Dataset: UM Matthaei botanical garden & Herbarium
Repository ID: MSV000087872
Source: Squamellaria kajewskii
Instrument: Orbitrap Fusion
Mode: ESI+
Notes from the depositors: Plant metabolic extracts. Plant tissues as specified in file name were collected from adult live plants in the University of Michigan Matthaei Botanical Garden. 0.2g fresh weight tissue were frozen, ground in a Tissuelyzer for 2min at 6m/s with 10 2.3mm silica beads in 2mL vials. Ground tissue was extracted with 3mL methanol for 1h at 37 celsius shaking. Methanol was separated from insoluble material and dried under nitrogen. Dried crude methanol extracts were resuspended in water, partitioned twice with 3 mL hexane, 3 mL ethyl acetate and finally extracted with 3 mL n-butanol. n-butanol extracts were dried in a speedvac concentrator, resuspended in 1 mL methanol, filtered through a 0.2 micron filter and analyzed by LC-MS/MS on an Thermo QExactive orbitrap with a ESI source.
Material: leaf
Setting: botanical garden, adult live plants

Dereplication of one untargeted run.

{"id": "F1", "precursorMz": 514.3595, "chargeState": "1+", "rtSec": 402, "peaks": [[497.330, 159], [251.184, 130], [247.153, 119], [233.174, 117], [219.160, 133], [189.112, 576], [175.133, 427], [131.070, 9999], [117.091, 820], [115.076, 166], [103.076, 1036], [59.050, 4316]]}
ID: Ion C24H52NO10+, likely [M+NH4]+ of C24H48O10; structure open.
Ranked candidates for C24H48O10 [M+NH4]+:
- CC(O)COC(C)COC(C)COC(C)COC(C)COC(C)COC(C)COC(C)C(=O)O (in silico), p=0.16
- CC(O)COC(C)COC(C)COC(C)C(=O)OC(C)COC(C)COC(C)COC(C)CO, p=0.08
- CC(O)COC(C)COC(C)COC(C)COC(C)COC(C)COC(C)COCCC(=O)O, p=0.04
- none of these, p=0.72
Peaks:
- 59.050: C3H7O+
- 103.076: C5H11O2+
- 117.091: C6H13O2+
- 131.070: C6H11O3+
- 175.133: C9H19O3+
- 189.112: C9H17O4+

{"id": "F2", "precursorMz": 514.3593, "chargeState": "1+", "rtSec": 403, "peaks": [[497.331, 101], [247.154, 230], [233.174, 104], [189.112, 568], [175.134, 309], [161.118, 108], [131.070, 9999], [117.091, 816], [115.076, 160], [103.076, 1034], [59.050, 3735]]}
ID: Ion C24H52NO10+, likely [M+NH4]+ of C24H48O10; structure open.
Ranked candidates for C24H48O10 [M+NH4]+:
- CC(O)COC(C)COC(C)COC(C)COC(C)COC(C)COC(C)COC(C)C(=O)O (in silico), p=0.16
- CC(O)COC(C)COC(C)COC(C)C(=O)OC(C)COC(C)COC(C)COC(C)CO, p=0.08
- CC(O)COC(C)COC(C)COC(C)COC(C)COC(C)COC(C)COCCC(=O)O, p=0.04
- none of these, p=0.72
Peaks:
- 59.050: C3H7O+
- 103.076: C5H11O2+
- 117.091: C6H13O2+
- 131.070: C6H11O3+
- 189.112: C9H17O4+

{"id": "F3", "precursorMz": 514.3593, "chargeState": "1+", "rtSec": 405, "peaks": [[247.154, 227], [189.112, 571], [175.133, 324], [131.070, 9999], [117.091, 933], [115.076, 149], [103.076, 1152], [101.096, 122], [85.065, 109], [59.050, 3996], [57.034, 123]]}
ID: Ion C24H52NO10+, likely [M+NH4]+ of C24H48O10; structure open.
Ranked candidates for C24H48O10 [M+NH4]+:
- CC(O)COC(C)COC(C)COC(C)COC(C)COC(C)COC(C)COC(C)C(=O)O (in silico), p=0.16
- CC(O)COC(C)COC(C)COC(C)C(=O)OC(C)COC(C)COC(C)COC(C)CO, p=0.08
- CC(O)COC(C)COC(C)COC(C)COC(C)COC(C)COC(C)COCCC(=O)O, p=0.04
- none of these, p=0.72
Peaks:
- 59.050: C3H7O+
- 103.076: C5H11O2+
- 117.091: C6H13O2+
- 131.070: C6H11O3+
- 189.112: C9H17O4+

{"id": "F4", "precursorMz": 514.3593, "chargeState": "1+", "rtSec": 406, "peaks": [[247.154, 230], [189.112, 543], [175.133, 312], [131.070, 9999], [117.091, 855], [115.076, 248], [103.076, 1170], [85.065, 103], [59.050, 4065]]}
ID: Ion C24H52NO10+, likely [M+NH4]+ of C24H48O10; structure open.
Ranked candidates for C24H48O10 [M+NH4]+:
- CC(O)COC(C)COC(C)COC(C)COC(C)COC(C)COC(C)COC(C)C(=O)O (in silico), p=0.16
- CC(O)COC(C)COC(C)COC(C)C(=O)OC(C)COC(C)COC(C)COC(C)CO, p=0.08
- CC(O)COC(C)COC(C)COC(C)COC(C)COC(C)COC(C)COCCC(=O)O, p=0.04
- none of these, p=0.72
Peaks:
- 59.050: C3H7O+
- 103.076: C5H11O2+
- 117.091: C6H13O2+
- 131.070: C6H11O3+
- 189.112: C9H17O4+

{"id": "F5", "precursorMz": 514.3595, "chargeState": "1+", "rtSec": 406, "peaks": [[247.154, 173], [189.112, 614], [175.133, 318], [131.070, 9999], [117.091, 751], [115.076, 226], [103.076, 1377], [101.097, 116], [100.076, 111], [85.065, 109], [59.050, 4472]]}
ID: Ion C24H52NO10+, likely [M+NH4]+ of C24H48O10; structure open.
Ranked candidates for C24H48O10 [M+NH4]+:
- CC(O)COC(C)COC(C)COC(C)COC(C)COC(C)COC(C)COC(C)C(=O)O (in silico), p=0.16
- CC(O)COC(C)COC(C)COC(C)C(=O)OC(C)COC(C)COC(C)COC(C)CO, p=0.08
- CC(O)COC(C)COC(C)COC(C)COC(C)COC(C)COC(C)COCCC(=O)O, p=0.04
- none of these, p=0.72
Peaks:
- 59.050: C3H7O+
- 103.076: C5H11O2+
- 117.091: C6H13O2+
- 131.070: C6H11O3+
- 189.112: C9H17O4+

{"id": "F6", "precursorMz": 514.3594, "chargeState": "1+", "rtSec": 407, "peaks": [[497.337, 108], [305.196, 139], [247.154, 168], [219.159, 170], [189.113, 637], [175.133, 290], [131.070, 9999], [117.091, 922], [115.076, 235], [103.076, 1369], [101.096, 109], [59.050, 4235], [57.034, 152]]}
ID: Ion C24H52NO10+, likely [M+NH4]+ of C24H48O10; structure open.
Ranked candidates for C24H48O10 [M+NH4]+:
- CC(O)COC(C)COC(C)COC(C)COC(C)COC(C)COC(C)COC(C)C(=O)O (in silico), p=0.16
- CC(O)COC(C)COC(C)COC(C)C(=O)OC(C)COC(C)COC(C)COC(C)CO, p=0.08
- CC(O)COC(C)COC(C)COC(C)COC(C)COC(C)COC(C)COCCC(=O)O, p=0.04
- none of these, p=0.72
Peaks:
- 59.050: C3H7O+
- 103.076: C5H11O2+
- 117.091: C6H13O2+
- 131.070: C6H11O3+
- 189.113: C9H17O4+

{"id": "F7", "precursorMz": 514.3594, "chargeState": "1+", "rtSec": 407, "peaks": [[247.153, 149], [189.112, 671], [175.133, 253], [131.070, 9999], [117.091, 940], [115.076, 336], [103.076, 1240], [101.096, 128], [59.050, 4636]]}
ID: Ion C24H52NO10+, likely [M+NH4]+ of C24H48O10; structure open.
Ranked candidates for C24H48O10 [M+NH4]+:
- CC(O)COC(C)COC(C)COC(C)COC(C)COC(C)COC(C)COC(C)C(=O)O (in silico), p=0.16
- CC(O)COC(C)COC(C)COC(C)C(=O)OC(C)COC(C)COC(C)COC(C)CO, p=0.08
- CC(O)COC(C)COC(C)COC(C)COC(C)COC(C)COC(C)COCCC(=O)O, p=0.04
- none of these, p=0.72
Peaks:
- 59.050: C3H7O+
- 103.076: C5H11O2+
- 117.091: C6H13O2+
- 131.070: C6H11O3+
- 189.112: C9H17O4+

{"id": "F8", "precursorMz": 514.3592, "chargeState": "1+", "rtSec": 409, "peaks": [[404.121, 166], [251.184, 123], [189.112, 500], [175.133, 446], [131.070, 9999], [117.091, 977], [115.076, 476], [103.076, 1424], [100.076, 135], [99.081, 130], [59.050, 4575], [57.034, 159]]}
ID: Ion C24H52NO10+, likely [M+NH4]+ of C24H48O10; structure open.
Ranked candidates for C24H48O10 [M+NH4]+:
- CC(O)COC(C)COC(C)COC(C)COC(C)COC(C)COC(C)COC(C)C(=O)O (in silico), p=0.16
- CC(O)COC(C)COC(C)COC(C)C(=O)OC(C)COC(C)COC(C)COC(C)CO, p=0.08
- CC(O)COC(C)COC(C)COC(C)COC(C)COC(C)COC(C)COCCC(=O)O, p=0.04
- none of these, p=0.72
Peaks:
- 59.050: C3H7O+
- 103.076: C5H11O2+
- 115.076: C6H11O2+
- 117.091: C6H13O2+
- 131.070: C6H11O3+
- 175.133: C9H19O3+
- 189.112: C9H17O4+

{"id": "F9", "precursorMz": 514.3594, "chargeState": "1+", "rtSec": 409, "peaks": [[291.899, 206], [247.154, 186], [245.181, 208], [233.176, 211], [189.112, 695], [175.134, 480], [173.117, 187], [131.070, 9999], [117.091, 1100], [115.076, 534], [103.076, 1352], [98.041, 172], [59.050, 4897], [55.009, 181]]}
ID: Ion C24H52NO10+, likely [M+NH4]+ of C24H48O10; structure open.
Ranked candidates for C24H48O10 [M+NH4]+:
- CC(O)COC(C)COC(C)COC(C)COC(C)COC(C)COC(C)COC(C)C(=O)O (in silico), p=0.16
- CC(O)COC(C)COC(C)COC(C)C(=O)OC(C)COC(C)COC(C)COC(C)CO, p=0.08
- CC(O)COC(C)COC(C)COC(C)COC(C)COC(C)COC(C)COCCC(=O)O, p=0.04
- none of these, p=0.72
Peaks:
- 59.050: C3H7O+
- 103.076: C5H11O2+
- 115.076: C6H11O2+
- 117.091: C6H13O2+
- 131.070: C6H11O3+
- 175.134: C9H19O3+
- 189.112: C9H17O4+

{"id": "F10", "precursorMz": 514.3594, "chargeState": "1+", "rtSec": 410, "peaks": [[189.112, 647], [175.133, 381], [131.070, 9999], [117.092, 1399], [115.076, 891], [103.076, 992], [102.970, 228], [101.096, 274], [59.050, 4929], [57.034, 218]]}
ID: Ion C24H52NO10+, likely [M+NH4]+ of C24H48O10; structure open.
Ranked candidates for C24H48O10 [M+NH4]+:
- CC(O)COC(C)COC(C)COC(C)COC(C)COC(C)COC(C)COC(C)C(=O)O (in silico), p=0.16
- CC(O)COC(C)COC(C)COC(C)C(=O)OC(C)COC(C)COC(C)COC(C)CO, p=0.08
- CC(O)COC(C)COC(C)COC(C)COC(C)COC(C)COC(C)COCCC(=O)O, p=0.04
- none of these, p=0.72
Peaks:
- 59.050: C3H7O+
- 103.076: C5H11O2+
- 115.076: C6H11O2+
- 117.092: C6H13O2+
- 131.070: C6H11O3+
- 189.112: C9H17O4+

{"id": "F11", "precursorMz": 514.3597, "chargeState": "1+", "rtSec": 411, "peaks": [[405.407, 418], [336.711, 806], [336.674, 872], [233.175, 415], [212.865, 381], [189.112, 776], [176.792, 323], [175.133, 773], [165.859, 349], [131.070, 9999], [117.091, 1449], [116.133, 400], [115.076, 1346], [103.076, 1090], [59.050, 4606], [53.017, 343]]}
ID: Ion C24H52NO10+, likely [M+NH4]+ of C24H48O10; structure open.
Ranked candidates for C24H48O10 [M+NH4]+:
- CC(O)COC(C)COC(C)COC(C)COC(C)COC(C)COC(C)COC(C)C(=O)O (in silico), p=0.16
- CC(O)COC(C)COC(C)COC(C)C(=O)OC(C)COC(C)COC(C)COC(C)CO, p=0.08
- CC(O)COC(C)COC(C)COC(C)COC(C)COC(C)COC(C)COCCC(=O)O, p=0.04
- none of these, p=0.72
Peaks:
- 59.050: C3H7O+
- 103.076: C5H11O2+
- 115.076: C6H11O2+
- 117.091: C6H13O2+
- 131.070: C6H11O3+
- 175.133: C9H19O3+
- 189.112: C9H17O4+
- 233.175: C12H25O4+

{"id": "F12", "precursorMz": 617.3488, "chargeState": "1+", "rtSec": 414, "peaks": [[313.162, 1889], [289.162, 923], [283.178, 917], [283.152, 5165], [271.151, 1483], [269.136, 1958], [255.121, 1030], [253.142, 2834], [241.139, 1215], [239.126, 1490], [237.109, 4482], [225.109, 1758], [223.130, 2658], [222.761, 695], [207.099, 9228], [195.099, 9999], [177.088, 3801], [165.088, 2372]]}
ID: Unassigned.

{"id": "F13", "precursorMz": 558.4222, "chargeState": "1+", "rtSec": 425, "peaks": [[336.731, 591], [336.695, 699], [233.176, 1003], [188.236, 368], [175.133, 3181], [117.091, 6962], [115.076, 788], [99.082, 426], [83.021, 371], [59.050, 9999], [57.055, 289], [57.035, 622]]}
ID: PPG (9), CC(O)COC(C)COC(C)COC(C)COC(C)COC(C)COC(C)COC(C)COC(C)CO; C27H56O10, [M+NH4]+. No standard was run. Class: Organooxygen compounds.
Ranked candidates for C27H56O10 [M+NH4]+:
- PPG (9), CC(O)COC(C)COC(C)COC(C)COC(C)COC(C)COC(C)COC(C)COC(C)CO, p=0.96
- none of these, p=0.04
Peaks:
- 57.035: C3H5O+
- 59.050: C3H7O+
- 115.076: C6H11O2+
- 117.091: C6H13O2+
- 175.133: C9H19O3+

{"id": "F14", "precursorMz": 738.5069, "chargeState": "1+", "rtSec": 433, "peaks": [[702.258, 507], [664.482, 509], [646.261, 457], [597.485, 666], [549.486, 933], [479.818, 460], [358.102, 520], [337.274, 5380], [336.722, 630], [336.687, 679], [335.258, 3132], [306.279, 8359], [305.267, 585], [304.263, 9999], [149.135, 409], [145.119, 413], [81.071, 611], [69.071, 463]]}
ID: Ion C41H73NO8P+, likely [M+H]+ of C41H72NO8P; structure open. Class: Glycerophospholipids.
Ranked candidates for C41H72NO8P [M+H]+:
- CCC=CCC=CCC=CCCCCCCCC(=O)OCC(O)COP(=O)(O)OCCNC(=O)CCCCCCCC=CCC=CCCCCC, p=0.30
- none of these, p=0.70
Peaks:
- 69.071: C5H9+
- 81.071: C6H9+
- 304.263: C20H34NO+
- 306.279: C20H36NO+
- 335.258: C21H35O3+
- 337.274: C21H37O3+

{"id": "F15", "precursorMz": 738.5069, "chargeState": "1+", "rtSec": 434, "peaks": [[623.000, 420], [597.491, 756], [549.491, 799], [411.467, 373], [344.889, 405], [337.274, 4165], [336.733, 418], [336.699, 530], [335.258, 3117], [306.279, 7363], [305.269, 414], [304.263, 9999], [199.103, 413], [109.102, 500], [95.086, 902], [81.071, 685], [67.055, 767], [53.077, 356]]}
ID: Ion C41H73NO8P+, likely [M+H]+ of C41H72NO8P; structure open. Class: Glycerophospholipids.
Ranked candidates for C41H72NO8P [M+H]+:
- CCC=CCC=CCC=CCCCCCCCC(=O)OCC(O)COP(=O)(O)OCCNC(=O)CCCCCCCC=CCC=CCCCCC, p=0.30
- none of these, p=0.70
Peaks:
- 67.055: C5H7+
- 81.071: C6H9+
- 95.086: C7H11+
- 109.102: C8H13+
- 304.263: C20H34NO+
- 306.279: C20H36NO+
- 335.258: C21H35O3+
- 337.274: C21H37O3+

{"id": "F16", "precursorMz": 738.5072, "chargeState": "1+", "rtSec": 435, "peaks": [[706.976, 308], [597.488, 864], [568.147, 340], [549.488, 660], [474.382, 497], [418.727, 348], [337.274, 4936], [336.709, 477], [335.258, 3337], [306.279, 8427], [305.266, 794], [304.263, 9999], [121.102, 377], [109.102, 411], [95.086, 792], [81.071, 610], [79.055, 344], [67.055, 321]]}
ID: Ion C41H73NO8P+, likely [M+H]+ of C41H72NO8P; structure open. Class: Glycerophospholipids.
Ranked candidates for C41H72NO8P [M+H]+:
- CCC=CCC=CCC=CCCCCCCCC(=O)OCC(O)COP(=O)(O)OCCNC(=O)CCCCCCCC=CCC=CCCCCC, p=0.30
- none of these, p=0.70
Peaks:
- 81.071: C6H9+
- 95.086: C7H11+
- 109.102: C8H13+
- 304.263: C20H34NO+
- 306.279: C20H36NO+
- 335.258: C21H35O3+
- 337.274: C21H37O3+
- 549.488: C35H65O4+
- 597.488: C39H65O4+

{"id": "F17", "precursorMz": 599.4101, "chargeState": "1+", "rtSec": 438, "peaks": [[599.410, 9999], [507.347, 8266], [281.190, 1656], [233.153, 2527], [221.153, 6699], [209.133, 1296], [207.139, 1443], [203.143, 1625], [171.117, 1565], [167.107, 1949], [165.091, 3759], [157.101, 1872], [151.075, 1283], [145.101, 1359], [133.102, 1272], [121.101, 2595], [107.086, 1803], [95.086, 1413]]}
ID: Composition C40H55O4+; not identified further. Class: Prenol lipids.
Peaks:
- 95.086: C7H11+
- 107.086: C8H11+
- 121.101: C9H13+
- 133.102: C10H13+
- 145.101: C11H13+
- 151.075: C9H11O2+
- 157.101: C12H13+
- 165.091: C10H13O2+
- 167.107: C10H15O2+
- 171.117: C13H15+
- 203.143: C14H19O+
- 207.139: C13H19O2+
- 209.133: C16H17+
- 221.153: C14H21O2+
- 233.153: C15H21O2+
- 281.190: C20H25O+
- 507.347: C33H47O4+
- 599.410: precursor

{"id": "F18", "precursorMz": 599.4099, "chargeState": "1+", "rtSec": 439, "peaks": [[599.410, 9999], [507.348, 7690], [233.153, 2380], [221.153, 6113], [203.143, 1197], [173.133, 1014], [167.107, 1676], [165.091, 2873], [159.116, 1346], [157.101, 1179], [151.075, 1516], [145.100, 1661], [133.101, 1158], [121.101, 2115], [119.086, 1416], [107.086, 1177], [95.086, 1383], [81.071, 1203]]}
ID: Composition C40H55O4+; not identified further. Class: Prenol lipids.
Peaks:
- 81.071: C6H9+
- 95.086: C7H11+
- 107.086: C8H11+
- 119.086: C9H11+
- 121.101: C9H13+
- 133.101: C10H13+
- 145.100: C11H13+
- 151.075: C9H11O2+
- 157.101: C12H13+
- 159.116: C12H15+
- 165.091: C10H13O2+
- 167.107: C10H15O2+
- 173.133: C13H17+
- 203.143: C14H19O+
- 221.153: C14H21O2+
- 233.153: C15H21O2+
- 507.348: C33H47O4+
- 599.410: precursor

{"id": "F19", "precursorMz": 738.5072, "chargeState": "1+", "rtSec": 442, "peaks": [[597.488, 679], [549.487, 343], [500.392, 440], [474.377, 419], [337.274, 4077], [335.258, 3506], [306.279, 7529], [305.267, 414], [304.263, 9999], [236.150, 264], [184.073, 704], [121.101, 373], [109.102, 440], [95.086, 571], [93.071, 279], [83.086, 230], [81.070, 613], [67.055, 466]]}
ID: Composition C41H73NO8P+; not identified further. Class: Glycerophospholipids.
Peaks:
- 67.055: C5H7+
- 81.070: C6H9+
- 95.086: C7H11+
- 109.102: C8H13+
- 184.073: C5H15NO4P+
- 304.263: C20H34NO+
- 306.279: C20H36NO+
- 335.258: C21H35O3+
- 337.274: C21H37O3+
- 597.488: C39H65O4+

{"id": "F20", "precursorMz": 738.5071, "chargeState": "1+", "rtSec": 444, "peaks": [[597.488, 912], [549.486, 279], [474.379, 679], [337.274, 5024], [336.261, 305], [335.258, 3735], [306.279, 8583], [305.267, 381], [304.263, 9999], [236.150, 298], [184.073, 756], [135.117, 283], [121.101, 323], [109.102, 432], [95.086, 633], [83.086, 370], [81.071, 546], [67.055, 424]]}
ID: Composition C41H73NO8P+; not identified further. Class: Glycerophospholipids.
Peaks:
- 67.055: C5H7+
- 81.071: C6H9+
- 95.086: C7H11+
- 109.102: C8H13+
- 184.073: C5H15NO4P+
- 304.263: C20H34NO+
- 306.279: C20H36NO+
- 335.258: C21H35O3+
- 337.274: C21H37O3+
- 597.488: C39H65O4+

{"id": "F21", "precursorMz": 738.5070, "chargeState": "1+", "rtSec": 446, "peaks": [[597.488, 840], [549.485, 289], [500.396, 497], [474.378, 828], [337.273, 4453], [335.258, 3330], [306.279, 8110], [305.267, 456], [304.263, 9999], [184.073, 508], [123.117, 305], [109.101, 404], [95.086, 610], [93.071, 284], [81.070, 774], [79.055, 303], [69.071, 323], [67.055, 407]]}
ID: Composition C41H73NO8P+; not identified further. Class: Glycerophospholipids.
Peaks:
- 67.055: C5H7+
- 81.070: C6H9+
- 95.086: C7H11+
- 109.101: C8H13+
- 184.073: C5H15NO4P+
- 304.263: C20H34NO+
- 306.279: C20H36NO+
- 335.258: C21H35O3+
- 337.273: C21H37O3+
- 597.488: C39H65O4+

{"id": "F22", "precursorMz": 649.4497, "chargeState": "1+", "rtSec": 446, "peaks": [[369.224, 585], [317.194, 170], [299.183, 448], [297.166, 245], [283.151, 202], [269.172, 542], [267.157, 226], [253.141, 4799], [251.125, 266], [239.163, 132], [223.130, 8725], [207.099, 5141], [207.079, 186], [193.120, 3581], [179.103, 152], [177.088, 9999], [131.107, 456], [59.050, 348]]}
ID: Not annotated.

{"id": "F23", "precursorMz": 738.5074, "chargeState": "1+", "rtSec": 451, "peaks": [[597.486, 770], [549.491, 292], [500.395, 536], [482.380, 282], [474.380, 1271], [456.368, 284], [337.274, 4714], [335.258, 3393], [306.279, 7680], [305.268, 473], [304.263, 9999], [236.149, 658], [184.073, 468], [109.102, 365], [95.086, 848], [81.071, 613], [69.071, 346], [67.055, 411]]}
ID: Ion C41H73NO8P+, likely [M+H]+ of C41H72NO8P; structure open. Class: Glycerophospholipids.
Ranked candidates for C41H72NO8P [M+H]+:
- CCC=CCC=CCC=CCCCCCCCC(=O)OCC(O)COP(=O)(O)OCCNC(=O)CCCCCCCC=CCC=CCCCCC, p=0.30
- none of these, p=0.70
Peaks:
- 67.055: C5H7+
- 81.071: C6H9+
- 95.086: C7H11+
- 184.073: C5H15NO4P+
- 236.149: C10H22NO5+
- 304.263: C20H34NO+
- 306.279: C20H36NO+
- 335.258: C21H35O3+
- 337.274: C21H37O3+

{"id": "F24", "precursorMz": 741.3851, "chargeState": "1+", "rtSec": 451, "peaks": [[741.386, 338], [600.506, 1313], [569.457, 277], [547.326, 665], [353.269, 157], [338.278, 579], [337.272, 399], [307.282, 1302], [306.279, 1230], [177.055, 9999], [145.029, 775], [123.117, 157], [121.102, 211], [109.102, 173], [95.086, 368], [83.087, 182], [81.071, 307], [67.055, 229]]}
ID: No annotation.

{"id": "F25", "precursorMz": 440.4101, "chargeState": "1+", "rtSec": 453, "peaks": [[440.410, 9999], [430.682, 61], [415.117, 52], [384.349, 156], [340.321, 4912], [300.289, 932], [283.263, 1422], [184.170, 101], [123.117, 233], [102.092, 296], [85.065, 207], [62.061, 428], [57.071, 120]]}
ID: Ion C27H54NO3+, likely [M+H]+ of C27H53NO3; structure open. Class: Fatty Acyls.
Ranked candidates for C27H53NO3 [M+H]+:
- CCCCCCCCCCCCCCCC(=O)OCCN1C(C)(C)CC(O)CC1(C)C (in silico), p=0.20
- none of these, p=0.80
Peaks:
- 62.061: C2H8NO+
- 85.065: C5H9O+
- 102.092: C5H12NO+
- 123.117: C9H15+
- 283.263: C18H35O2+
- 300.289: C18H38NO2+
- 340.321: C21H42NO2+
- 440.410: precursor

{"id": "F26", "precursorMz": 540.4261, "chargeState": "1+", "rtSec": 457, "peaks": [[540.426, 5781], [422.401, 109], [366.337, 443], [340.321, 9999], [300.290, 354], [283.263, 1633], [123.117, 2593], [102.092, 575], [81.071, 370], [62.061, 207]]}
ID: Ion C31H58NO6+, likely [M+H]+ of C31H57NO6; structure open. Class: Fatty Acyls.
Ranked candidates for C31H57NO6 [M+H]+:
- CCCCCCCCCCCCCCCC(=O)OCCN1C(C)(C)CC(OC(=O)CCC(=O)O)CC1(C)C (in silico), p=0.22
- none of these, p=0.78
Peaks:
- 102.092: C5H12NO+
- 123.117: C9H15+
- 283.263: C18H35O2+
- 340.321: C21H42NO2+
- 366.337: C23H44NO2+
- 540.426: precursor

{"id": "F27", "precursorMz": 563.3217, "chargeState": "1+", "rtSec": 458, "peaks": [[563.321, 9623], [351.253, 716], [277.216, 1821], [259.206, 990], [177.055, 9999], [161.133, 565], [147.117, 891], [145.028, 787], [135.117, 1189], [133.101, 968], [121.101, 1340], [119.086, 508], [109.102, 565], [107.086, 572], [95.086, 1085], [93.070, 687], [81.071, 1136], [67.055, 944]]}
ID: Composition C31H47O9+; not identified further.
Peaks:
- 67.055: C5H7+
- 81.071: C6H9+
- 93.070: C7H9+
- 95.086: C7H11+
- 107.086: C8H11+
- 109.102: C8H13+
- 119.086: C9H11+
- 121.101: C9H13+
- 133.101: C10H13+
- 135.117: C10H15+
- 145.028: C9H5O2+
- 147.117: C11H15+
- 161.133: C12H17+
- 177.055: C10H9O3+
- 259.206: C18H27O+
- 277.216: C18H29O2+
- 351.253: C21H35O4+
- 563.321: precursor

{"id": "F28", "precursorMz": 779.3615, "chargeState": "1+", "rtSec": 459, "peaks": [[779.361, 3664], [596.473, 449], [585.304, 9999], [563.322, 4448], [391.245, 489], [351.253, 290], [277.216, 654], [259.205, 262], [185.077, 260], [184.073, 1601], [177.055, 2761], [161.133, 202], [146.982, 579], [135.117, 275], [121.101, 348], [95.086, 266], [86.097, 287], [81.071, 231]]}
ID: Unassigned.

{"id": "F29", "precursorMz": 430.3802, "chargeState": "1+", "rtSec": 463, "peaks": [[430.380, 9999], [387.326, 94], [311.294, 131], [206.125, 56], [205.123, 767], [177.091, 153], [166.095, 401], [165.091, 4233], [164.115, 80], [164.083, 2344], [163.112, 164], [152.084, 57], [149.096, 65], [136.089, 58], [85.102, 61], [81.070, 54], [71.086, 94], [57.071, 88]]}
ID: Unknown.
